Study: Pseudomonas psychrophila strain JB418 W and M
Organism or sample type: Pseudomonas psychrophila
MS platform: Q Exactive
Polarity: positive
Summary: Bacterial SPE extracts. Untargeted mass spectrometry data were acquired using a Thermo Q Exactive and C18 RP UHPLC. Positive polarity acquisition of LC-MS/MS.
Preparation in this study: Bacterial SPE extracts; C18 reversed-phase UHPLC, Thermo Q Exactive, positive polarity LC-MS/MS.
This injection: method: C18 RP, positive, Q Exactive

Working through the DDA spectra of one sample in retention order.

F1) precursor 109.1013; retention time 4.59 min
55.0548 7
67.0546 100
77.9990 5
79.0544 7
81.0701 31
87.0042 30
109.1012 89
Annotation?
Ion formula C8H13+; adduct and structure open.
Peak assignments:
  m/z 109.1012 precursor
  m/z 81.0701 C6H9+ (C2H4 lost)
  m/z 79.0544 C6H7+ (C2H6 lost)
  m/z 67.0546 C5H7+ (C3H6 lost)
  m/z 55.0548 C4H7+ (C4H6 lost)

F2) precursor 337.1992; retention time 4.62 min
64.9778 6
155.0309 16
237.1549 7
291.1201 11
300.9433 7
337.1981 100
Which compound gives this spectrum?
Not annotated.

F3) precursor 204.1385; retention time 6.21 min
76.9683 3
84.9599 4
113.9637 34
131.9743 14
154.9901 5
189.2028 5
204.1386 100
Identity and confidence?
Not annotated.

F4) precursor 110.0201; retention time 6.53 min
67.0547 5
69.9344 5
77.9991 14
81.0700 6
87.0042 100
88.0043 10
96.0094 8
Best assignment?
No annotation.

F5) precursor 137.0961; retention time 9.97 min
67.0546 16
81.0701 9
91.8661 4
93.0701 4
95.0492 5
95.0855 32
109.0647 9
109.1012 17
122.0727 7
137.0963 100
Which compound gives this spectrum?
Ion formula C9H13O+; adduct and structure open.
Structure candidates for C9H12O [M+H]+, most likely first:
  4-Ethyl-2-methylphenol, CCc1ccc(O)c(C)c1, p=5%
  2-Ethyl-6-methylphenol, CCc1cccc(C)c1O, p=4%
  Cc1ccc(C(C)O)cc1, p=4%
  2-Ethyl-4-methylphenol, CCc1cc(C)ccc1O, p=3%
  not listed, p=84%
Peak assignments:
  m/z 137.0963 precursor
  m/z 122.0727 C8H10O+•
  m/z 109.1012 C8H13+ (CO lost)
  m/z 109.0647 C7H9O+ (C2H4 lost)
  m/z 95.0855 C7H11+ (C2H2O lost)
  m/z 95.0492 C6H7O+ (C3H6 lost)
  m/z 93.0701 C7H9+ (C2H4O lost)
  m/z 81.0701 C6H9+ (C3H4O lost)
  m/z 67.0546 C5H7+ (C4H6O lost)

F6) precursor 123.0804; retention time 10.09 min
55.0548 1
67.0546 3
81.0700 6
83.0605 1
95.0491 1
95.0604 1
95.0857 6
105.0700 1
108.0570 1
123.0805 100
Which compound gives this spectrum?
Ion formula C8H11O+; adduct and structure open.
Peak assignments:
  m/z 123.0805 precursor
  m/z 108.0570 C7H8O+•
  m/z 105.0700 C8H9+ (H2O lost)
  m/z 95.0857 C7H11+ (CO lost)
  m/z 95.0491 C6H7O+ (C2H4 lost)
  m/z 81.0700 C6H9+ (C2H2O lost)
  m/z 67.0546 C5H7+ (C3H4O lost)
  m/z 55.0548 C4H7+ (C4H4O lost)

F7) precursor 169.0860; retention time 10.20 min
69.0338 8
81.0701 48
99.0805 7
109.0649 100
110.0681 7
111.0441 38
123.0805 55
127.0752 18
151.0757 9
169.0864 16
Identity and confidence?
C9H13O3+; most likely C9H12O3 as [M+H]+. No structure assigned.
Structure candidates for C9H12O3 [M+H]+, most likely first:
  3-methyl-2-(3-oxobutyl)-2H-furan-5-one, CC(=O)CCC1OC(=O)C=C1C, p=40%
  3,5-dimethyl-5-(2-oxopropyl)furan-2-one, CC(=O)CC1(C)C=C(C)C(=O)O1, p=10%
  CC(=O)CCC1=C(C)COC1=O (in silico), p=5%
  not listed, p=45%
Peak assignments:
  m/z 169.0864 precursor
  m/z 151.0757 C9H11O2+ (H2O lost)
  m/z 127.0752 C7H11O2+ (C2H2O lost)
  m/z 123.0805 C8H11O+ (CH2O2 lost)
  m/z 111.0441 C6H7O2+ (C3H6O lost)
  m/z 109.0649 C7H9O+ (C2H4O2 lost)
  m/z 99.0805 C6H11O+ (C3H2O2 lost)
  m/z 81.0701 C6H9+ (C3H4O3 lost)
  m/z 69.0338 C4H5O+ (C5H8O2 lost)

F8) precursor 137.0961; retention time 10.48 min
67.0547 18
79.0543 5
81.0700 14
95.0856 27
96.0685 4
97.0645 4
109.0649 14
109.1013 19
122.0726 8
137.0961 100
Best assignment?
Ion formula C9H13O+; adduct and structure open.
Peak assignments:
  m/z 137.0961 precursor
  m/z 122.0726 C8H10O+•
  m/z 109.1013 C8H13+ (CO lost)
  m/z 109.0649 C7H9O+ (C2H4 lost)
  m/z 97.0645 C6H9O+ (C3H4 lost)
  m/z 95.0856 C7H11+ (C2H2O lost)
  m/z 81.0700 C6H9+ (C3H4O lost)
  m/z 79.0543 C6H7+ (C3H6O lost)
  m/z 67.0547 C5H7+ (C4H6O lost)

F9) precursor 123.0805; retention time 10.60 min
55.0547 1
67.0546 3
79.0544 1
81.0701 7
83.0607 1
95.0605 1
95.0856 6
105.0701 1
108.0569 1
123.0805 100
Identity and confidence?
Ion formula C8H11O+; adduct and structure open.
Peak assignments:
  m/z 123.0805 precursor
  m/z 108.0569 C7H8O+•
  m/z 105.0701 C8H9+ (H2O lost)
  m/z 95.0856 C7H11+ (CO lost)
  m/z 81.0701 C6H9+ (C2H2O lost)
  m/z 79.0544 C6H7+ (C2H4O lost)
  m/z 67.0546 C5H7+ (C3H4O lost)
  m/z 55.0547 C4H7+ (C4H4O lost)

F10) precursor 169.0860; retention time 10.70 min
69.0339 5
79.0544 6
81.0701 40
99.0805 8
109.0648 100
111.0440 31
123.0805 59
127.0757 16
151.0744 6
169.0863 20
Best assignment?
C9H13O3+; most likely C9H12O3 as [M+H]+. No structure assigned.
Structure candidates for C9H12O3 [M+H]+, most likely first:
  3-methyl-2-(3-oxobutyl)-2H-furan-5-one, CC(=O)CCC1OC(=O)C=C1C, p=13%
  3,5-dimethyl-5-(2-oxopropyl)furan-2-one, CC(=O)CC1(C)C=C(C)C(=O)O1, p=13%
  CC(=O)CCC1=C(C)COC1=O (in silico), p=7%
  CC(=O)CC1OC(=O)C(C)=C1C (in silico), p=3%
  not listed, p=64%
Peak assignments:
  m/z 169.0863 precursor
  m/z 127.0757 C7H11O2+ (C2H2O lost)
  m/z 123.0805 C8H11O+ (CH2O2 lost)
  m/z 111.0440 C6H7O2+ (C3H6O lost)
  m/z 109.0648 C7H9O+ (C2H4O2 lost)
  m/z 99.0805 C6H11O+ (C3H2O2 lost)
  m/z 81.0701 C6H9+ (C3H4O3 lost)
  m/z 79.0544 C6H7+ (C3H6O3 lost)
  m/z 69.0339 C4H5O+ (C5H8O2 lost)

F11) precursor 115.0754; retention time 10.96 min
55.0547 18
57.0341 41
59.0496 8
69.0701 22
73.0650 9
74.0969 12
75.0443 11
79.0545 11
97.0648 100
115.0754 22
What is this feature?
C6H11O2+; most likely C6H10O2 as [M+H]+. No structure assigned.
Structure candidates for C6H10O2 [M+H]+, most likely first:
  Hexane-2,5-dione, CC(=O)CCC(C)=O, p=19%
  4-hydroxyhex-4-en-2-one, CC=C(O)CC(C)=O, p=8%
  1-prop-1-en-2-yloxypropan-2-one, C=C(C)OCC(C)=O, p=4%
  not listed, p=69%
Peak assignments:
  m/z 115.0754 precursor
  m/z 97.0648 C6H9O+ (H2O lost)
  m/z 79.0545 C6H7+ (2 H2O lost)
  m/z 75.0443 C3H7O2+ (C3H4 lost)
  m/z 73.0650 C4H9O+ (C2H2O lost)
  m/z 69.0701 C5H9+ (CH2O2 lost)
  m/z 59.0496 C3H7O+ (C3H4O lost)
  m/z 57.0341 C3H5O+ (C3H6O lost)
  m/z 55.0547 C4H7+ (C2H4O2 lost)

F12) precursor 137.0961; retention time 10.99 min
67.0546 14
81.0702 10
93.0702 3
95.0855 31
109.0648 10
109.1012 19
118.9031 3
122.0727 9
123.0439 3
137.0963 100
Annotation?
Ion formula C9H13O+; adduct and structure open.
Peak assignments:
  m/z 137.0963 precursor
  m/z 122.0727 C8H10O+•
  m/z 109.1012 C8H13+ (CO lost)
  m/z 109.0648 C7H9O+ (C2H4 lost)
  m/z 95.0855 C7H11+ (C2H2O lost)
  m/z 93.0702 C7H9+ (C2H4O lost)
  m/z 81.0702 C6H9+ (C3H4O lost)
  m/z 67.0546 C5H7+ (C4H6O lost)

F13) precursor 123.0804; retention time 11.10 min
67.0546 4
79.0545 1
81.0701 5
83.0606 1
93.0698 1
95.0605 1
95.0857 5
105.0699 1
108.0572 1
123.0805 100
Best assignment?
Ion formula C8H11O+; adduct and structure open.
Peak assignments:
  m/z 123.0805 precursor
  m/z 108.0572 C7H8O+•
  m/z 105.0699 C8H9+ (H2O lost)
  m/z 95.0857 C7H11+ (CO lost)
  m/z 93.0698 C7H9+ (CH2O lost)
  m/z 81.0701 C6H9+ (C2H2O lost)
  m/z 79.0545 C6H7+ (C2H4O lost)
  m/z 67.0546 C5H7+ (C3H4O lost)

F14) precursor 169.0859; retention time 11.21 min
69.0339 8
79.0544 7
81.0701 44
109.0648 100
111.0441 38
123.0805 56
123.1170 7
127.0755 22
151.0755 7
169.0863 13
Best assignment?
C9H13O3+; most likely C9H12O3 as [M+H]+. No structure assigned.
Structure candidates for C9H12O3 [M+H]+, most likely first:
  3-methyl-2-(3-oxobutyl)-2H-furan-5-one, CC(=O)CCC1OC(=O)C=C1C, p=40%
  3,5-dimethyl-5-(2-oxopropyl)furan-2-one, CC(=O)CC1(C)C=C(C)C(=O)O1, p=10%
  CC(=O)CCC1=C(C)COC1=O (in silico), p=5%
  not listed, p=45%
Peak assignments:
  m/z 169.0863 precursor
  m/z 151.0755 C9H11O2+ (H2O lost)
  m/z 127.0755 C7H11O2+ (C2H2O lost)
  m/z 123.0805 C8H11O+ (CH2O2 lost)
  m/z 111.0441 C6H7O2+ (C3H6O lost)
  m/z 109.0648 C7H9O+ (C2H4O2 lost)
  m/z 81.0701 C6H9+ (C3H4O3 lost)
  m/z 79.0544 C6H7+ (C3H6O3 lost)
  m/z 69.0339 C4H5O+ (C5H8O2 lost)

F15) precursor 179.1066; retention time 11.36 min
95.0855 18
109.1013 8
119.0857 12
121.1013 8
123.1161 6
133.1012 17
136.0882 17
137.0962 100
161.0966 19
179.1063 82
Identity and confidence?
Ion formula C11H15O2+; adduct and structure open.
Peak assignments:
  m/z 179.1063 precursor
  m/z 161.0966 C11H13O+ (H2O lost)
  m/z 137.0962 C9H13O+ (C2H2O lost)
  m/z 136.0882 C9H12O+•
  m/z 133.1012 C10H13+ (CH2O2 lost)
  m/z 123.1161 C9H15+ (C2O2 lost)
  m/z 121.1013 C9H13+ (C2H2O2 lost)
  m/z 119.0857 C9H11+ (C2H4O2 lost)
  m/z 109.1013 C8H13+ (C3H2O2 lost)
  m/z 95.0855 C7H11+ (C4H4O2 lost)

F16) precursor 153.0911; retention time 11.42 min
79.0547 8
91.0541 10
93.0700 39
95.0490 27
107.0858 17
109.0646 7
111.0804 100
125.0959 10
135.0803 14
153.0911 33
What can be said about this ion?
Ion formula C9H13O2+; adduct and structure open.
Peak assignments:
  m/z 153.0911 precursor
  m/z 135.0803 C9H11O+ (H2O lost)
  m/z 125.0959 C8H13O+ (CO lost)
  m/z 111.0804 C7H11O+ (C2H2O lost)
  m/z 109.0646 C7H9O+ (C2H4O lost)
  m/z 107.0858 C8H11+ (CH2O2 lost)
  m/z 95.0490 C6H7O+ (C3H6O lost)
  m/z 93.0700 C7H9+ (C2H4O2 lost)
  m/z 91.0541 C7H7+ (C2H6O2 lost)
  m/z 79.0547 C6H7+ (C3H6O2 lost)

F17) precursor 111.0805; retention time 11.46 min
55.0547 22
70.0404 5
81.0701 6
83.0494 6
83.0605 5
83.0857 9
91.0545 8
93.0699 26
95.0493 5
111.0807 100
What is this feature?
Precursor ion composition C7H11O+; no structure assigned. Possibly an in-source product of F16.
Peak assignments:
  m/z 111.0807 precursor
  m/z 95.0493 C6H7O+ (CH4 lost)
  m/z 93.0699 C7H9+ (H2O lost)
  m/z 83.0857 C6H11+ (CO lost)
  m/z 83.0494 C5H7O+ (C2H4 lost)
  m/z 81.0701 C6H9+ (CH2O lost)
  m/z 55.0547 C4H7+ (C3H4O lost)

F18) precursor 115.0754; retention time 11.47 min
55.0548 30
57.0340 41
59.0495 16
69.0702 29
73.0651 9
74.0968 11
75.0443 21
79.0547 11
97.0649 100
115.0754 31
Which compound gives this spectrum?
C6H11O2+; most likely C6H10O2 as [M+H]+. No structure assigned.
Structure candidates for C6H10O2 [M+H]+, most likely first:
  Hexane-2,5-dione, CC(=O)CCC(C)=O, p=19%
  4-hydroxyhex-4-en-2-one, CC=C(O)CC(C)=O, p=8%
  1-prop-1-en-2-yloxypropan-2-one, C=C(C)OCC(C)=O, p=4%
  not listed, p=69%
Peak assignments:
  m/z 115.0754 precursor
  m/z 97.0649 C6H9O+ (H2O lost)
  m/z 79.0547 C6H7+ (2 H2O lost)
  m/z 75.0443 C3H7O2+ (C3H4 lost)
  m/z 73.0651 C4H9O+ (C2H2O lost)
  m/z 69.0702 C5H9+ (CH2O2 lost)
  m/z 59.0495 C3H7O+ (C3H4O lost)
  m/z 57.0340 C3H5O+ (C3H6O lost)
  m/z 55.0548 C4H7+ (C2H4O2 lost)

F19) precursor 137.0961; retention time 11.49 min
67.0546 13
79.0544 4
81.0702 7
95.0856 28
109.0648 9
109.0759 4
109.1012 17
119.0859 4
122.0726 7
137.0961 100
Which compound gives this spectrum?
Ion formula C9H13O+; adduct and structure open.
Structure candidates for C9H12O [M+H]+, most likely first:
  4-Ethyl-2-methylphenol, CCc1ccc(O)c(C)c1, p=5%
  2-Ethyl-6-methylphenol, CCc1cccc(C)c1O, p=4%
  Cc1ccc(C(C)O)cc1, p=4%
  2-Ethyl-4-methylphenol, CCc1cc(C)ccc1O, p=3%
  not listed, p=84%
Peak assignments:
  m/z 137.0961 precursor
  m/z 122.0726 C8H10O+•
  m/z 119.0859 C9H11+ (H2O lost)
  m/z 109.1012 C8H13+ (CO lost)
  m/z 109.0648 C7H9O+ (C2H4 lost)
  m/z 95.0856 C7H11+ (C2H2O lost)
  m/z 81.0702 C6H9+ (C3H4O lost)
  m/z 79.0544 C6H7+ (C3H6O lost)
  m/z 67.0546 C5H7+ (C4H6O lost)

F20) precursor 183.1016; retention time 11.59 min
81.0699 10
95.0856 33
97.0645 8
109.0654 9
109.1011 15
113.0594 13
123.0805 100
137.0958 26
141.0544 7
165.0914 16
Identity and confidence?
C10H15O3+; most likely C10H14O3 as [M+H]+. No structure assigned.
Peak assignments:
  m/z 165.0914 C10H13O2+ (H2O lost)
  m/z 141.0544 C7H9O3+ (C3H6 lost)
  m/z 137.0958 C9H13O+ (CH2O2 lost)
  m/z 123.0805 C8H11O+ (C2H4O2 lost)
  m/z 113.0594 C6H9O2+ (C4H6O lost)
  m/z 109.1011 C8H13+ (C2H2O3 lost)
  m/z 109.0654 C7H9O+ (C3H6O2 lost)
  m/z 97.0645 C6H9O+ (C4H6O2 lost)
  m/z 95.0856 C7H11+ (C3H4O3 lost)
  m/z 81.0699 C6H9+ (C4H6O3 lost)

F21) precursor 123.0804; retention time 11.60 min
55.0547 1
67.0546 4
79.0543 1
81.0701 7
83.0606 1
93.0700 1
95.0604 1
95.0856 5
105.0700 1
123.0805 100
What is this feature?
Ion formula C8H11O+; adduct and structure open.
Peak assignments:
  m/z 123.0805 precursor
  m/z 105.0700 C8H9+ (H2O lost)
  m/z 95.0856 C7H11+ (CO lost)
  m/z 93.0700 C7H9+ (CH2O lost)
  m/z 81.0701 C6H9+ (C2H2O lost)
  m/z 79.0543 C6H7+ (C2H4O lost)
  m/z 67.0546 C5H7+ (C3H4O lost)
  m/z 55.0547 C4H7+ (C4H4O lost)

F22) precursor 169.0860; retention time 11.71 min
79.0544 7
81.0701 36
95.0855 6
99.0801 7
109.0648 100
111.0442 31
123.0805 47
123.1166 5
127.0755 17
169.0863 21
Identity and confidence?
C9H13O3+; most likely C9H12O3 as [M+H]+. No structure assigned.
Structure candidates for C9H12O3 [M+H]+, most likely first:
  3-methyl-2-(3-oxobutyl)-2H-furan-5-one, CC(=O)CCC1OC(=O)C=C1C, p=13%
  3,5-dimethyl-5-(2-oxopropyl)furan-2-one, CC(=O)CC1(C)C=C(C)C(=O)O1, p=13%
  CC(=O)CCC1=C(C)COC1=O (in silico), p=7%
  CC(=O)CC1OC(=O)C(C)=C1C (in silico), p=3%
  not listed, p=64%
Peak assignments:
  m/z 169.0863 precursor
  m/z 127.0755 C7H11O2+ (C2H2O lost)
  m/z 123.0805 C8H11O+ (CH2O2 lost)
  m/z 111.0442 C6H7O2+ (C3H6O lost)
  m/z 109.0648 C7H9O+ (C2H4O2 lost)
  m/z 99.0801 C6H11O+ (C3H2O2 lost)
  m/z 95.0855 C7H11+ (C2H2O3 lost)
  m/z 81.0701 C6H9+ (C3H4O3 lost)
  m/z 79.0544 C6H7+ (C3H6O3 lost)

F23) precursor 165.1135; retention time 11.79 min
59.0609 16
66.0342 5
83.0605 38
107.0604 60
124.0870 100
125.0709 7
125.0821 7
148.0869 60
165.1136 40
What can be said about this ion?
Ion formula C8H13N4+; adduct and structure open.
Peak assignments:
  m/z 165.1136 precursor
  m/z 148.0869 C8H10N3+ (NH3 lost)
  m/z 125.0821 C5H9N4+ (C3H4 lost)
  m/z 124.0870 C6H10N3+ (C2H3N lost)
  m/z 107.0604 C6H7N2+ (C2H6N2 lost)
  m/z 83.0605 C4H7N2+ (C4H6N2 lost)
  m/z 66.0342 C4H4N+ (C4H9N3 lost)
  m/z 59.0609 C2H7N2+ (C6H6N2 lost)
